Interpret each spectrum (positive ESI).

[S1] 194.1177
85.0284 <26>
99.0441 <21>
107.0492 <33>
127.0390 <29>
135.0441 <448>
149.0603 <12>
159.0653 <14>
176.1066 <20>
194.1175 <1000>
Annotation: Composition C11H16NO2+; not identified further. RT 1.0 min.
Peak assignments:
- 85.0284 = C4H5O2+
- 99.0441 = C5H7O2+ (loss of C6H9N)
- 107.0492 = C7H7O+ (loss of C4H9NO)
- 135.0441 = C8H7O2+ (loss of C3H9N)
- 176.1066 = C11H14NO+ (loss of H2O)
- 194.1175 = C11H16NO2+ precursor

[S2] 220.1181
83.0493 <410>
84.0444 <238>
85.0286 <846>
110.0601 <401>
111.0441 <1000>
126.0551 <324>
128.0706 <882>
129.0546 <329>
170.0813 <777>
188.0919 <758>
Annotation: C9H18NO5+; most likely C9H17NO5 as [M+H]+. No structure assigned. Likely class: Organooxygen compounds. RT 1.0 min.
Peak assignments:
- 83.0493 = C5H7O+
- 84.0444 = C4H6NO+
- 85.0286 = C4H5O2+
- 110.0601 = C6H8NO+
- 111.0441 = C6H7O2+
- 126.0551 = C6H8NO2+ (loss of C3H10O3)
- 128.0706 = C6H10NO2+ (loss of C3H8O3)
- 129.0546 = C6H9O3+ (loss of C3H9NO2)
- 170.0813 = C8H12NO3+ (loss of CH6O2)
- 188.0919 = C8H14NO4+ (loss of CH4O)

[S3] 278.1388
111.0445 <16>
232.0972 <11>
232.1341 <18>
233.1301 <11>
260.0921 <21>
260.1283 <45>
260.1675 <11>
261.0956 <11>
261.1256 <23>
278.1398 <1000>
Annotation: Composition C15H20NO4+; not identified further. RT 1.0 min.
Peak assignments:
- 111.0445 = C6H7O2+
- 232.0972 = C13H14NO3+ (loss of C2H6O)
- 232.1341 = C14H18NO2+ (loss of CH2O2)
- 260.1283 = C15H18NO3+ (loss of H2O)
- 278.1398 = C15H20NO4+ precursor

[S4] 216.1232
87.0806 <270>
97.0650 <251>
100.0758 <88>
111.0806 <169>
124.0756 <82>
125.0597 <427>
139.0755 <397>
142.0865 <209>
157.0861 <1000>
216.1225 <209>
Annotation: Composition C10H18NO4+; not identified further. RT 1.2 min.
Peak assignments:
- 87.0806 = C5H11O+
- 97.0650 = C6H9O+
- 100.0758 = C5H10NO+
- 111.0806 = C7H11O+
- 124.0756 = C7H10NO+ (loss of C3H8O3)
- 125.0597 = C7H9O2+ (loss of C3H9NO2)
- 139.0755 = C8H11O2+ (loss of C2H7NO2)
- 142.0865 = C7H12NO2+ (loss of C3H6O2)
- 157.0861 = C8H13O3+ (loss of C2H5NO)
- 216.1225 = C10H18NO4+ precursor

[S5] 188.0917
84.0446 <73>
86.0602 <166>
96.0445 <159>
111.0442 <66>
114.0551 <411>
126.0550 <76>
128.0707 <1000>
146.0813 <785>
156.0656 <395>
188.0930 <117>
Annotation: Composition C8H14NO4+; not identified further. Likely class: Organooxygen compounds. RT 1.6 min.
Peak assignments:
- 84.0446 = C4H6NO+
- 86.0602 = C4H8NO+
- 96.0445 = C5H6NO+ (loss of C3H8O3)
- 111.0442 = C6H7O2+ (loss of C2H7NO2)
- 114.0551 = C5H8NO2+ (loss of C3H6O2)
- 126.0550 = C6H8NO2+ (loss of C2H6O2)
- 128.0707 = C6H10NO2+ (loss of C2H4O2)
- 146.0813 = C6H12NO3+ (loss of C2H2O)
- 156.0656 = C7H10NO3+ (loss of CH4O)
- 188.0930 = C8H14NO4+ precursor

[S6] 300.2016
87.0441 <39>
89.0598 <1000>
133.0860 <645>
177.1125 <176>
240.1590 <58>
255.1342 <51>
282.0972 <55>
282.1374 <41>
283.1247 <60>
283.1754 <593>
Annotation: [M+NH4]+ of C12H26O7: Hexaethylene glycol, OCCOCCOCCOCCOCCOCCO. RT 1.8 min.
Peak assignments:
- 89.0598 = C4H9O2+ (piece *CCOCCO)
- 133.0860 = C6H13O3+ (piece *CCOCCOCCO)
- 283.1754 = C12H27O7+ (loss of NH3)
Candidates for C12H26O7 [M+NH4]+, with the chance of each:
- Hexaethylene glycol, OCCOCCOCCOCCOCCOCCO 93%
- none of these 7%

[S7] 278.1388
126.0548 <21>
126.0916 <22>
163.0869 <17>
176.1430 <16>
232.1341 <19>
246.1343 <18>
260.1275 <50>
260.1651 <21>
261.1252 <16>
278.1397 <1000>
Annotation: Composition C15H20NO4+; not identified further. RT 1.8 min.
Peak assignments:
- 126.0548 = C6H8NO2+
- 126.0916 = C7H12NO+
- 176.1430 = C12H18N+
- 232.1341 = C14H18NO2+ (loss of CH2O2)
- 260.1275 = C15H18NO3+ (loss of H2O)
- 278.1397 = C15H20NO4+ precursor

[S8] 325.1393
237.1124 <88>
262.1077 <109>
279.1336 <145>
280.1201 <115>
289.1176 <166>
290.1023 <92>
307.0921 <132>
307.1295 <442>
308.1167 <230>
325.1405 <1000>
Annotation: Composition C15H21N2O6+; not identified further. RT 1.9 min.
Peak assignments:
- 237.1124 = C13H17O4+ (loss of C2H4N2O2)
- 262.1077 = C14H16NO4+ (loss of CH5NO2)
- 279.1336 = C14H19N2O4+ (loss of CH2O2)
- 289.1176 = C15H17N2O4+ (loss of 2 H2O)
- 290.1023 = C15H16NO5+ (loss of H2O + NH3)
- 307.1295 = C15H19N2O5+ (loss of H2O)
- 325.1405 = C15H21N2O6+ precursor

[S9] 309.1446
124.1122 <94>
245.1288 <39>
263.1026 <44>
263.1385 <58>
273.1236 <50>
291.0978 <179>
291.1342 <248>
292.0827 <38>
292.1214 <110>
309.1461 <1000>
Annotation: Composition C15H21N2O5+; not identified further. RT 1.9 min.
Peak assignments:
- 124.1122 = C8H14N+
- 245.1288 = C14H17N2O2+ (loss of CH2O2 + H2O)
- 263.1026 = C13H15N2O4+ (loss of C2H6O)
- 263.1385 = C14H19N2O3+ (loss of CH2O2)
- 273.1236 = C15H17N2O3+ (loss of 2 H2O)
- 291.1342 = C15H19N2O4+ (loss of H2O)
- 309.1461 = C15H21N2O5+ precursor

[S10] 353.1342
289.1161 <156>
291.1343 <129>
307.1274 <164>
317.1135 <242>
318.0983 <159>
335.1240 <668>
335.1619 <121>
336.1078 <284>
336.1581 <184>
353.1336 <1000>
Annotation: Composition C16H21N2O7+; not identified further. RT 1.9 min.
Peak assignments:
- 289.1161 = C12H19NO7+•
- 291.1343 = C15H19N2O4+ (loss of CH2O3)
- 317.1135 = C16H17N2O5+ (loss of 2 H2O)
- 318.0983 = C16H16NO6+ (loss of H2O + NH3)
- 335.1240 = C16H19N2O6+ (loss of H2O)
- 336.1078 = C16H18NO7+ (loss of NH3)
- 353.1336 = C16H21N2O7+ precursor

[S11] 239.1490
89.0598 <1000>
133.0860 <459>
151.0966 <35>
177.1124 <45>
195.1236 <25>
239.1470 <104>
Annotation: Composition C10H23O6+; not identified further. Possibly formed in the source. RT 2.0 min.
Peak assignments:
- 89.0598 = C4H9O2+
- 133.0860 = C6H13O3+
- 177.1124 = C8H17O4+ (loss of C2H6O2)
- 239.1470 = C10H23O6+ precursor

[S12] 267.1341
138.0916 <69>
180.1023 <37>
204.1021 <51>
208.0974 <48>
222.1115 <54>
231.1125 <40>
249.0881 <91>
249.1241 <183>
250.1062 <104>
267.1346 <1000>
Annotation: Composition C13H19N2O4+; not identified further. RT 2.0 min.
Peak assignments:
- 138.0916 = C8H12NO+
- 180.1023 = C10H14NO2+ (loss of C3H5NO2)
- 204.1021 = C12H14NO2+ (loss of CH5NO2)
- 208.0974 = C11H14NO3+ (loss of C2H5NO)
- 231.1125 = C13H15N2O2+ (loss of 2 H2O)
- 249.1241 = C13H17N2O3+ (loss of H2O)
- 267.1346 = C13H19N2O4+ precursor

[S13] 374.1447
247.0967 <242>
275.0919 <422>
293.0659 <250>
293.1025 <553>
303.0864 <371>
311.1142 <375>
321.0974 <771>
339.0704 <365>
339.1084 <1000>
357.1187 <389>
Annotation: C16H24NO9+; most likely C16H20O9 as [M+NH4]+. No structure assigned. RT 2.0 min.
Peak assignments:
- 247.0967 = C14H15O4+
- 275.0919 = C15H15O5+ (loss of CH9NO4)
- 293.0659 = C14H13O7+ (loss of C2H11NO2)
- 293.1025 = C15H17O6+ (loss of CH7NO3)
- 303.0864 = C16H15O6+ (loss of H9NO3)
- 321.0974 = C16H17O7+ (loss of 2 H2O + NH3)
- 339.1084 = C16H19O8+ (loss of H2O + NH3)
- 357.1187 = C16H21O9+ (loss of NH3)

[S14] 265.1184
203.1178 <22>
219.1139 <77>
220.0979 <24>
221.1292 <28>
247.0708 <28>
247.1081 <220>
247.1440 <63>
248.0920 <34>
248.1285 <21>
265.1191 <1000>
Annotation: Composition C13H17N2O4+; not identified further. RT 2.0 min.
Peak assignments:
- 203.1178 = C12H15N2O+ (loss of CH2O3)
- 219.1139 = C12H15N2O2+ (loss of CH2O2)
- 220.0979 = C12H14NO3+ (loss of CH3NO)
- 221.1292 = C12H17N2O2+ (loss of CO2)
- 247.1081 = C13H15N2O3+ (loss of H2O)
- 248.0920 = C13H14NO4+ (loss of NH3)
- 265.1191 = C13H17N2O4+ precursor

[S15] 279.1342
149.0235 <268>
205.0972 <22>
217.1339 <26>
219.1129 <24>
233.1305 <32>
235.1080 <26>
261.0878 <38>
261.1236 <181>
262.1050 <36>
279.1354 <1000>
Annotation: Composition C14H19N2O4+; not identified further. RT 2.1 min.
Peak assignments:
- 149.0235 = C8H5O3+
- 205.0972 = C11H13N2O2+ (loss of C3H6O2)
- 217.1339 = C13H17N2O+ (loss of CH2O3)
- 219.1129 = C12H15N2O2+ (loss of C2H4O2)
- 235.1080 = C12H15N2O3+ (loss of C2H4O)
- 261.1236 = C14H17N2O3+ (loss of H2O)
- 279.1354 = C14H19N2O4+ precursor

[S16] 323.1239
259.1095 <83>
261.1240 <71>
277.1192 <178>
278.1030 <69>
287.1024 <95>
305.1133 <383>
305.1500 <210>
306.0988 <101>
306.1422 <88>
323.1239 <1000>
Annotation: Composition C15H19N2O6+; not identified further. RT 2.1 min.
Peak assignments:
- 261.1240 = C14H17N2O3+ (loss of CH2O3)
- 277.1192 = C14H17N2O4+ (loss of CH2O2)
- 278.1030 = C14H16NO5+ (loss of CH3NO)
- 287.1024 = C15H15N2O4+ (loss of 2 H2O)
- 305.1133 = C15H17N2O5+ (loss of H2O)
- 323.1239 = C15H19N2O6+ precursor

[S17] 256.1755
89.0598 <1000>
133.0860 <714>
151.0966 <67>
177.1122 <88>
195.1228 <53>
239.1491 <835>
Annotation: [M+NH4]+ of C10H22O6: pentaethylene glycol, OCCOCCOCCOCCOCCO. RT 2.1 min.
Peak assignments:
- 89.0598 = C4H9O2+ (piece *CCOCCO)
- 133.0860 = C6H13O3+ (piece *CCOCCOCCO)
- 151.0966 = C6H15O4+ (piece *OCCOCCOCCO)
- 177.1122 = C8H17O4+ (piece *CCOCCOCCOCCO)
- 195.1228 = C8H19O5+ (piece *OCCOCCOCCOCCO)
- 239.1491 = C10H23O6+ (loss of NH3)
Candidates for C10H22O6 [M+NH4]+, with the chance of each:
- pentaethylene glycol, OCCOCCOCCOCCOCCO 91%
- none of these 9%

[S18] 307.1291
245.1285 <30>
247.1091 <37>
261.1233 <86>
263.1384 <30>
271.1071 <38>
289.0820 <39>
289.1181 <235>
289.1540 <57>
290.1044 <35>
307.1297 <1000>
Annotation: Composition C15H19N2O5+; not identified further. RT 2.1 min.
Peak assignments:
- 245.1285 = C14H17N2O2+ (loss of CH2O3)
- 261.1233 = C14H17N2O3+ (loss of CH2O2)
- 263.1384 = C14H19N2O3+ (loss of CO2)
- 271.1071 = C15H15N2O3+ (loss of 2 H2O)
- 289.1181 = C15H17N2O4+ (loss of H2O)
- 307.1297 = C15H19N2O5+ precursor

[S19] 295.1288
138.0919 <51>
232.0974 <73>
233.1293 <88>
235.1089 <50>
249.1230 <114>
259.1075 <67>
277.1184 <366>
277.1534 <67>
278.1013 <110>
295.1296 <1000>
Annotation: Composition C14H19N2O5+; not identified further. RT 2.2 min.
Peak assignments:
- 138.0919 = C8H12NO+
- 232.0974 = C13H14NO3+ (loss of CH5NO2)
- 233.1293 = C13H17N2O2+ (loss of CH2O3)
- 235.1089 = C12H15N2O3+ (loss of C2H4O2)
- 249.1230 = C13H17N2O3+ (loss of CH2O2)
- 259.1075 = C14H15N2O3+ (loss of 2 H2O)
- 277.1184 = C14H17N2O4+ (loss of H2O)
- 295.1296 = C14H19N2O5+ precursor

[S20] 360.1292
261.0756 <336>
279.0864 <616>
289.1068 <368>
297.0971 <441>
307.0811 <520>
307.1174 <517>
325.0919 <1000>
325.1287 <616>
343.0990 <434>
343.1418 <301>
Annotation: C15H22NO9+; most likely C15H18O9 as [M+NH4]+. No structure assigned. RT 2.2 min.
Peak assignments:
- 261.0756 = C14H13O5+ (loss of CH9NO4)
- 279.0864 = C14H15O6+ (loss of CH7NO3)
- 297.0971 = C14H17O7+ (loss of CH5NO2)
- 307.0811 = C15H15O7+ (loss of 2 H2O + NH3)
- 325.0919 = C15H17O8+ (loss of H2O + NH3)

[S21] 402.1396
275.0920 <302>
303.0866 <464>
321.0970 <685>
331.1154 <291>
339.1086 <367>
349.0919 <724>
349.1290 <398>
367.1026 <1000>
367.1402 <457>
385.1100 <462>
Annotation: C17H24NO10+; most likely C17H20O10 as [M+NH4]+. No structure assigned. RT 2.2 min.
Peak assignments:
- 275.0920 = C15H15O5+
- 303.0866 = C16H15O6+ (loss of CH9NO4)
- 321.0970 = C16H17O7+ (loss of CH7NO3)
- 339.1086 = C16H19O8+ (loss of CH5NO2)
- 349.0919 = C17H17O8+ (loss of 2 H2O + NH3)
- 367.1026 = C17H19O9+ (loss of H2O + NH3)

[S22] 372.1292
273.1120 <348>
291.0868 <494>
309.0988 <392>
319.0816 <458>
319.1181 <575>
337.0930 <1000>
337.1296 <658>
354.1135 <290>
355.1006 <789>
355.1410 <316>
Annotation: Composition C16H22NO9+; not identified further. RT 2.2 min.
Peak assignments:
- 291.0868 = C15H15O6+ (loss of CH7NO3)
- 319.0816 = C16H15O7+ (loss of 2 H2O + NH3)
- 337.0930 = C16H17O8+ (loss of H2O + NH3)

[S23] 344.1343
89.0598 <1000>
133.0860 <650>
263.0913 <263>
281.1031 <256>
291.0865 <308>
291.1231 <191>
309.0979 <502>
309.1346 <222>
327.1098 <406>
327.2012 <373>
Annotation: Composition C15H22NO8+; not identified further. RT 2.2 min.
Peak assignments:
- 89.0598 = C4H9O2+
- 133.0860 = C6H13O3+
- 263.0913 = C14H15O5+ (loss of CH7NO3)
- 281.1031 = C14H17O6+ (loss of CH5NO2)
- 291.0865 = C15H15O6+ (loss of 2 H2O + NH3)
- 309.0979 = C15H17O7+ (loss of H2O + NH3)

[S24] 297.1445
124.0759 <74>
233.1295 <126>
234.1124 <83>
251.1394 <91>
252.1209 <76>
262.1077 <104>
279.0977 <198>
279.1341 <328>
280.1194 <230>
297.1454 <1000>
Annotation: Composition C14H21N2O5+; not identified further. RT 2.3 min.
Peak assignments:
- 124.0759 = C7H10NO+
- 233.1295 = C13H17N2O2+ (loss of CH2O2 + H2O)
- 234.1124 = C13H16NO3+ (loss of CH5NO2)
- 251.1394 = C13H19N2O3+ (loss of CH2O2)
- 262.1077 = C14H16NO4+ (loss of H2O + NH3)
- 279.1341 = C14H19N2O4+ (loss of H2O)
- 297.1454 = C14H21N2O5+ precursor

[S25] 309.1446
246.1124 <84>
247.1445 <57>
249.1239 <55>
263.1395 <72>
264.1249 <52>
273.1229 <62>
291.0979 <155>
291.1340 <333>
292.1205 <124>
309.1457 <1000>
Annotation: Composition C15H21N2O5+; not identified further. RT 2.3 min.
Peak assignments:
- 246.1124 = C14H16NO3+ (loss of CH5NO2)
- 247.1445 = C14H19N2O2+ (loss of CH2O3)
- 249.1239 = C13H17N2O3+ (loss of C2H4O2)
- 263.1395 = C14H19N2O3+ (loss of CH2O2)
- 273.1229 = C15H17N2O3+ (loss of 2 H2O)
- 291.1340 = C15H19N2O4+ (loss of H2O)
- 309.1457 = C15H21N2O5+ precursor

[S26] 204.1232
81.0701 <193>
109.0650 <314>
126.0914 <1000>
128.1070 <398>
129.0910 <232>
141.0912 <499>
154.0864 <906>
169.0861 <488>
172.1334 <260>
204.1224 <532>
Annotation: Composition C9H18NO4+; not identified further. RT 2.4 min.
Peak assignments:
- 81.0701 = C6H9+
- 109.0650 = C7H9O+ (loss of C2H9NO3)
- 129.0910 = C7H13O2+ (loss of C2H5NO2)
- 141.0912 = C8H13O2+ (loss of CH5NO2)
- 154.0864 = C8H12NO2+ (loss of CH6O2)
- 169.0861 = C9H13O3+ (loss of H2O + NH3)
- 204.1224 = C9H18NO4+ precursor

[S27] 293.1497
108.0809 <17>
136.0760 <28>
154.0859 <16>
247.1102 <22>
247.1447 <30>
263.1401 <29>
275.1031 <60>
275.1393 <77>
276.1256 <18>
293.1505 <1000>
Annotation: Composition C15H21N2O4+; not identified further. RT 2.4 min.
Peak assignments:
- 108.0809 = C7H10N+
- 136.0760 = C8H10NO+
- 154.0859 = C8H12NO2+
- 247.1447 = C14H19N2O2+ (loss of CH2O2)
- 263.1401 = C14H19N2O3+ (loss of CH2O)
- 275.1393 = C15H19N2O3+ (loss of H2O)
- 293.1505 = C15H21N2O4+ precursor

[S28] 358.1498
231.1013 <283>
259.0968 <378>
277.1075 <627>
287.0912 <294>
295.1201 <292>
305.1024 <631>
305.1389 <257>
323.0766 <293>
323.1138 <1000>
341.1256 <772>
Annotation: C16H24NO8+; most likely C16H20O8 as [M+NH4]+. No structure assigned. RT 2.4 min.
Peak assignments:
- 231.1013 = C14H15O3+
- 259.0968 = C15H15O4+ (loss of CH9NO4)
- 277.1075 = C15H17O5+ (loss of CH7NO3)
- 287.0912 = C16H15O5+ (loss of H9NO3)
- 305.1024 = C16H17O6+ (loss of 2 H2O + NH3)
- 323.1138 = C16H19O7+ (loss of H2O + NH3)

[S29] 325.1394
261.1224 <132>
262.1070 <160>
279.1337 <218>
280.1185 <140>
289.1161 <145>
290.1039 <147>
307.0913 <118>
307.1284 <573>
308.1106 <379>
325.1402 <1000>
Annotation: Composition C15H21N2O6+; not identified further. RT 2.4 min.
Peak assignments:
- 262.1070 = C14H16NO4+ (loss of CH5NO2)
- 279.1337 = C14H19N2O4+ (loss of CH2O2)
- 280.1185 = C14H18NO5+ (loss of CH3NO)
- 307.1284 = C15H19N2O5+ (loss of H2O)
- 325.1402 = C15H21N2O6+ precursor

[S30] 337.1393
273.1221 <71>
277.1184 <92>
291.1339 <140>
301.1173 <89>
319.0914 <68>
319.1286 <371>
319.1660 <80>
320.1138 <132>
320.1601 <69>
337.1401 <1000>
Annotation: Ion formula probably C16H21N2O6+. RT 2.4 min.
Peak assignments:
- 277.1184 = C14H17N2O4+ (loss of C2H4O2)
- 291.1339 = C15H19N2O4+ (loss of CH2O2)
- 319.1286 = C16H19N2O5+ (loss of H2O)
- 320.1138 = C16H18NO6+ (loss of NH3)
- 337.1401 = C16H21N2O6+ precursor

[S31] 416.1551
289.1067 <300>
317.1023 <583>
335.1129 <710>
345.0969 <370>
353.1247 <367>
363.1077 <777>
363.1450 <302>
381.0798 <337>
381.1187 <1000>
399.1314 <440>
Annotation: C18H26NO10+; most likely C18H22O10 as [M+NH4]+. No structure assigned. RT 2.4 min.
Peak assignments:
- 289.1067 = C16H17O5+
- 317.1023 = C17H17O6+ (loss of CH9NO4)
- 335.1129 = C17H19O7+ (loss of CH7NO3)
- 345.0969 = C18H17O7+ (loss of H9NO3)
- 363.1077 = C18H19O8+ (loss of 2 H2O + NH3)
- 381.1187 = C18H21O9+ (loss of H2O + NH3)

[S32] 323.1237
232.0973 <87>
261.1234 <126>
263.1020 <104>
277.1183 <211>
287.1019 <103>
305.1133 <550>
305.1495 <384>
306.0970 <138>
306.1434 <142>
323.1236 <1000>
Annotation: Composition C15H19N2O6+; not identified further. RT 2.4 min.
Peak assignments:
- 232.0973 = C13H14NO3+ (loss of C2H5NO3)
- 261.1234 = C14H17N2O3+ (loss of CH2O3)
- 263.1020 = C13H15N2O4+ (loss of C2H4O2)
- 277.1183 = C14H17N2O4+ (loss of CH2O2)
- 287.1019 = C15H15N2O4+ (loss of 2 H2O)
- 305.1133 = C15H17N2O5+ (loss of H2O)
- 306.0970 = C15H16NO6+ (loss of NH3)
- 323.1236 = C15H19N2O6+ precursor

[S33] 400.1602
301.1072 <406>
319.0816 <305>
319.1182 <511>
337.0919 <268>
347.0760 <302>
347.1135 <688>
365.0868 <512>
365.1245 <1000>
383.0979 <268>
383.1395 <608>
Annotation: C18H26NO9+; most likely C18H22O9 as [M+NH4]+. No structure assigned. RT 2.4 min.
Peak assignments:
- 301.1072 = C17H17O5+ (loss of CH9NO4)
- 319.0816 = C16H15O7+ (loss of C2H11NO2)
- 319.1182 = C17H19O6+ (loss of CH7NO3)
- 337.0919 = C16H17O8+ (loss of C2H9NO)
- 347.1135 = C18H19O7+ (loss of 2 H2O + NH3)
- 365.1245 = C18H21O8+ (loss of H2O + NH3)

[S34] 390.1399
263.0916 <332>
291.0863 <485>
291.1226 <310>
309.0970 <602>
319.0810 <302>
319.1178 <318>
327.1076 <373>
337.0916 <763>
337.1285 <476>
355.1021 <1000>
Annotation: C16H24NO10+; most likely C16H20O10 as [M+NH4]+. No structure assigned. RT 2.4 min.
Peak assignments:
- 263.0916 = C14H15O5+
- 291.0863 = C15H15O6+ (loss of CH9NO4)
- 309.0970 = C15H17O7+ (loss of CH7NO3)
- 319.0810 = C16H15O7+ (loss of H9NO3)
- 327.1076 = C15H19O8+ (loss of CH5NO2)
- 337.0916 = C16H17O8+ (loss of 2 H2O + NH3)
- 355.1021 = C16H19O9+ (loss of H2O + NH3)

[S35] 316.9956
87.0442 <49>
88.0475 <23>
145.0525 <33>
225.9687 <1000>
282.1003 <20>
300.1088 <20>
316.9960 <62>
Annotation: No annotation. RT 2.6 min.

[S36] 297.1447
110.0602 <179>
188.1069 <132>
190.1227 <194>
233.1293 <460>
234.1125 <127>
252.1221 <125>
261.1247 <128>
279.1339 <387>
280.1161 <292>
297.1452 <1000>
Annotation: Composition C14H21N2O5+; not identified further. RT 2.6 min.
Peak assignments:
- 110.0602 = C6H8NO+
- 188.1069 = C12H14NO+
- 190.1227 = C12H16NO+
- 233.1293 = C13H17N2O2+ (loss of CH2O2 + H2O)
- 234.1125 = C13H16NO3+ (loss of CH5NO2)
- 279.1339 = C14H19N2O4+ (loss of H2O)
- 297.1452 = C14H21N2O5+ precursor

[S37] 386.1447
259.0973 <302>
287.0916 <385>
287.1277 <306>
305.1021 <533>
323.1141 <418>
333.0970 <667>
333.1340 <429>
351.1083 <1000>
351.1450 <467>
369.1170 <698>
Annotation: C17H24NO9+; most likely C17H20O9 as [M+NH4]+. No structure assigned. RT 2.7 min.
Peak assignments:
- 259.0973 = C15H15O4+
- 287.0916 = C16H15O5+ (loss of CH9NO4)
- 305.1021 = C16H17O6+ (loss of CH7NO3)
- 333.0970 = C17H17O7+ (loss of 2 H2O + NH3)
- 351.1083 = C17H19O8+ (loss of H2O + NH3)
- 369.1170 = C17H21O9+ (loss of NH3)

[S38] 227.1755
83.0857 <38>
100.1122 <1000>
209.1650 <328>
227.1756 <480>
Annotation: Composition C12H23N2O2+; not identified further. RT 2.7 min.
Peak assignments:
- 100.1122 = C6H14N+
- 209.1650 = C12H21N2O+ (loss of H2O)
- 227.1756 = C12H23N2O2+ precursor

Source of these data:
Source given for the study: Ocean Environmental Samples
Mass spectrometer: Q Exactive
Study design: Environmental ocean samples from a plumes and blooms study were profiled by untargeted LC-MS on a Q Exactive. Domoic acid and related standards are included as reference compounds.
Method: Q Exactive LC-MS
Data set: 220420 PlumesBlooms EnvMetabOrbi
